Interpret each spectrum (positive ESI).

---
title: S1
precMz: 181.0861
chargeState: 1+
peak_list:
  71.050: 746  # C4H7O+
  116.972: 1284
  121.029: 394  # C7H5O2+
  135.044: 293  # C8H7O2+
  135.080: 465  # C9H11O+
  139.039: 1649  # C7H7O3+
  140.068: 784
  153.055: 1604  # C8H9O3+
  163.075: 2947  # C10H11O2+
  181.086: 10000  # C10H13O3+ precursor
Result: C10H13O3+; most likely C10H12O3 as [M+H]+. No structure assigned. Estimated probability 0.80. Eluted at 231 s.
Structure candidates for C10H12O3 [M+H]+, most likely first: 7% 1-(2,4-Dihydroxyphenyl)-1-butanone, CCCC(=O)c1ccc(O)cc1O; 5% 4-hydroxy-6-[(E)-pent-1-enyl]pyran-2-one, CCCC=Cc1cc(O)cc(=O)o1; 88% none of these

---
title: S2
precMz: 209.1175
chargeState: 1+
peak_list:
  57.071: 767  # C4H9+
  77.071: 400
  87.080: 354  # C5H11O+
  107.085: 371  # C8H11+
  135.044: 1343  # C8H7O2+
  139.039: 2373  # C7H7O3+
  150.066: 1884
  153.055: 3682  # C8H9O3+
  173.962: 313
  209.117: 10000  # C12H17O3+ precursor
Result: Composition C12H17O3+; not identified further. Estimated probability 0.99. Eluted at 233 s.

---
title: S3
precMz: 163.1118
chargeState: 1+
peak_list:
  91.054: 126
  105.034: 2693  # C7H5O+
  107.049: 10000  # C7H7O+
  113.964: 163
  135.080: 5688  # C9H11O+
  139.982: 137
  163.111: 3020  # C11H15O+ precursor
Result: Composition C11H15O+; not identified further. Estimated probability 1.00. Eluted at 230 s.

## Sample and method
Species: Homo sapiens
MS platform: Q Exactive
Sample: treatment: anti-inflammatory diet; clinical group: rheumatoid arthritis; material: blood plasma; method: C18 reverse phase, ESI positive, Q Exactive; time: visit T1; extract: methanol-water (1:1)
Project: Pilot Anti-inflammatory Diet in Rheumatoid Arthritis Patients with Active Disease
Tags: rheumatoid arthritis, diet
